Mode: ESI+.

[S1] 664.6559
664.6534  313 = C43H86NO3+ (precursor); 647.5740  59; 646.6461  999 = C43H84NO2+ (loss of H2O)
628.6362  123 = C43H82NO+ (loss of 2 H2O); 369.3509  342; 367.3346  41
282.2784  55 = C18H36NO+; 278.2841  63 = C19H36N+; 264.2685  315 = C18H34N+
Assignment: Level 3: Cer 18:1;O2/25:0 | C43H85NO3 | [M+H]+. tR 9.0 min.

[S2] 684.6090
684.6090  999 = C41H82NO6+ (precursor); 523.4690  155 = C33H63O4+; 495.4390  347 = C31H59O4+
467.4083  855 = C29H55O4+; 439.3766  605 = C27H51O4+; 411.3454  430 = C25H47O4+
Assignment: Lipid: TG 38:0 (C41H78O6, [M+NH4]+). tR 9.0 min.

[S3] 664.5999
664.5996  271 = C45H78NO2+ (precursor); 647.5729  200 = C45H75O2+ (loss of NH3); 369.3497  999 = C27H45+
367.3347  101 = C27H43+
Assignment: Level 3: CE 18:3 | C45H74O2 | [M+NH4]+. tR 9.2 min.

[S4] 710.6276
710.6241  999 = C43H84NO6+ (precursor); 692.6270  20; 549.4840  131 = C35H65O4+
521.4538  413 = C33H61O4+; 493.4228  498 = C31H57O4+; 467.4071  101 = C29H55O4+
465.3915  172 = C29H53O4+; 439.3753  167 = C27H51O4+; 437.3605  126 = C27H49O4+
411.3452  351 = C25H47O4+; 369.3493  73 = C27H45+
Assignment: [M+NH4]+ of TG 40:1, C43H80O6 (rule-based lipid annotation). tR 9.1 min.

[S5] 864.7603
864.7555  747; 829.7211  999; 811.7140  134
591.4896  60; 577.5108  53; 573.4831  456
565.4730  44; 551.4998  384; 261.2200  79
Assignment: Not annotated. tR 9.2 min.

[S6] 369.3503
369.3498  999 = C27H45+ (precursor); 313.2887  40 = C23H37+ (loss of C4H8); 287.2729  100 = C21H35+ (loss of C6H10)
273.2580  75 = C20H33+ (loss of C7H12); 259.2420  118 = C19H31+; 257.2261  107 = C19H29+
247.2423  60 = C18H31+; 245.2259  39 = C18H29+; 243.2109  145 = C18H27+
233.2260  96 = C17H29+; 229.1945  78 = C17H25+; 219.2110  68 = C16H27+
217.1949  65 = C16H25+; 215.1792  135 = C16H23+; 205.1955  48 = C15H25+
203.1793  98 = C15H23+; 201.1639  74 = C15H21+; 193.1957  40 = C14H25+
189.1633  102 = C14H21+; 179.1787  41 = C13H23+; 175.1481  179 = C13H19+
163.1480  67 = C12H19+; 161.1325  368 = C12H17+; 159.1172  46 = C12H15+
149.1327  144 = C11H17+; 147.1173  331 = C11H15+; 135.1171  204 = C10H15+
133.1016  104 = C10H13+; 123.1172  64 = C9H15+; 121.1020  78 = C9H13+
119.0862  84 = C9H11+; 109.1022  96 = C8H13+; 107.0868  47
105.0712  41; 95.0871  89; 81.0723  81
Assignment: Composition C27H45+; not identified further. Class: Steroids and steroid derivatives. tR 9.2 min.

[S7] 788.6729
788.6705  999 = C49H90NO6+ (precursor); 771.6454  126 = C49H87O6+ (loss of NH3); 753.6323  20
601.5146  65 = C39H69O4+; 599.5000  167 = C39H67O4+; 575.4997  14 = C37H67O4+
573.4865  53 = C37H65O4+; 571.4696  73 = C37H63O4+; 547.4700  10 = C35H63O4+
545.4551  30 = C35H61O4+; 543.4397  28 = C35H59O4+; 519.4355  25
517.4225  57 = C33H57O4+; 515.4077  22 = C33H55O4+; 493.4235  203 = C31H57O4+
491.4077  236 = C31H55O4+; 489.3914  132 = C31H53O4+; 261.2214  19 = C18H29O+
Assignment: Lipid: TG 46:4 (C49H86O6, [M+NH4]+). tR 9.3 min.

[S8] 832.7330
815.6722  234; 603.5292  116; 601.5144  228 = C39H69O4+
575.5000  347 = C37H67O4+; 573.4844  135 = C37H65O4+; 549.4833  119 = C35H65O4+
547.4717  92 = C35H63O4+; 521.4540  999 = C33H61O4+; 88.1141  290
Assignment: Composition C52H98NO6+; not identified further. tR 9.3 min.

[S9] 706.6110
706.6080  111 = C47H80NO3+ (precursor); 671.5707  226 = C47H75O2+ (loss of H2O + NH3); 369.3486  999 = C27H45+
367.3348  105 = C27H43+; 303.2304  110 = C20H31O2+; 243.2099  43 = C18H27+
161.1322  47 = C12H17+
Assignment: Lipid CE 20:4;O (C47H76O3, [M+NH4]+); chains and positions are not fixed. tR 9.1 min.

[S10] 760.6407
760.6387  999 = C47H86NO6+ (precursor); 743.6159  96 = C47H83O6+ (loss of NH3); 725.6073  16 = C47H81O5+ (loss of H2O + NH3)
599.4980  153; 573.4829  39 = C37H65O4+; 571.4651  24
543.4435  19 = C35H59O4+; 517.4225  16 = C33H57O4+; 491.4031  14
489.3918  37 = C31H53O4+; 487.3728  18; 465.3901  117 = C29H53O4+
463.3753  228 = C29H51O4+; 461.3598  73 = C29H49O4+; 261.2205  12 = C18H29O+
184.0726  79
Assignment: Lipid: TG 44:4 (C47H82O6, [M+NH4]+). tR 9.0 min.

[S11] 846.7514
846.7425  773; 829.7221  999 = C53H97O6+ (loss of NH3); 811.7135  144 = C53H95O5+ (loss of H2O + NH3)
759.5665  81; 688.5700  85; 573.4836  379 = C37H65O4+
551.4995  250 = C35H67O4+; 261.2204  56 = C18H29O+
Assignment: Level 3: TG 50:3 | C53H96O6 | [M+NH4]+. Sum composition; the individual chains are not resolved. tR 9.2 min.

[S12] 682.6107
682.6163  264 = C45H80NO3+ (precursor); 647.5705  352; 369.3488  999 = C27H45+
367.3336  380 = C27H43+; 279.2310  74 = C18H31O2+
Assignment: Lipid CE 18:2;O (C45H76O3, [M+NH4]+); chains and positions are not fixed. tR 9.2 min.

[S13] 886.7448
886.7423  825 = C55H100NO7+ (precursor); 869.7141  113; 851.7064  999 = C55H95O6+ (loss of H2O + NH3)
613.4761  51; 599.4993  61 = C39H67O4+; 595.4680  100
589.4783  164 = C37H65O5+; 577.5164  87 = C37H69O4+; 575.4999  112 = C37H67O4+
573.4818  57; 569.4524  54 = C37H61O4+; 549.4839  367 = C35H65O4+
285.2197  42 = C20H29O+
Assignment: Tentative composition C55H100NO7+. tR 9.0 min.

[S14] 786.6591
786.6502  999; 769.6325  85 = C49H85O6+ (loss of NH3); 751.6247  7 = C49H83O5+ (loss of H2O + NH3)
625.5140  6 = C41H69O4+; 599.5019  40 = C39H67O4+; 597.4826  79
571.4676  9 = C37H63O4+; 569.4579  9 = C37H61O4+; 517.4152  7
515.4076  8 = C33H55O4+; 493.4278  10; 491.4064  120 = C31H55O4+
489.3914  121 = C31H53O4+; 487.3724  14; 261.2204  11 = C18H29O+
184.0726  86; 74.0975  11 = C4H12N+
Assignment: Lipid: TG 46:5 (C49H84O6, [M+NH4]+). tR 9.1 min.

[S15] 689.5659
689.5710  999 = C41H78NaO6+ (precursor); 672.5778  64; 467.4048  7 = C27H56NaO4+
370.3547  162; 369.3502  138; 368.3428  8
367.3354  7
Assignment: Tentative composition C41H78NaO6+. tR 9.0 min.

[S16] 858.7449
841.6841  228; 601.5169  141 = C39H69O4+; 599.4980  192
575.4998  73 = C37H67O4+; 573.4834  111 = C37H65O4+; 547.4697  999 = C35H63O4+
88.1138  108
Assignment: Ion C54H100NO6+, likely [M+NH4]+ of C54H96O6; structure open. Class: Glycerolipids. tR 9.3 min.

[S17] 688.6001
671.5707  268 = C47H75O2+ (loss of NH3); 369.3493  999 = C27H45+
Assignment: [M+NH4]+ of CE 20:5, C47H74O2 (rule-based lipid annotation). tR 9.1 min.

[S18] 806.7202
789.6567  155; 702.6022  80; 603.5295  210
577.5137  434; 575.4986  999 = C37H67O4+; 549.4847  224 = C35H65O4+
547.4725  65 = C35H63O4+; 533.4047  45; 521.4551  84 = C33H61O4+
495.4365  337; 184.0733  50; 88.1134  288
Assignment: Precursor ion composition C50H96NO6+; no structure assigned. tR 9.2 min.

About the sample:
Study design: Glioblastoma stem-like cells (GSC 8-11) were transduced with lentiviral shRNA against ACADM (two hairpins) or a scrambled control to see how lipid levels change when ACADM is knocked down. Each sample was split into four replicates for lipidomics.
Run type: pooled QC
Dataset: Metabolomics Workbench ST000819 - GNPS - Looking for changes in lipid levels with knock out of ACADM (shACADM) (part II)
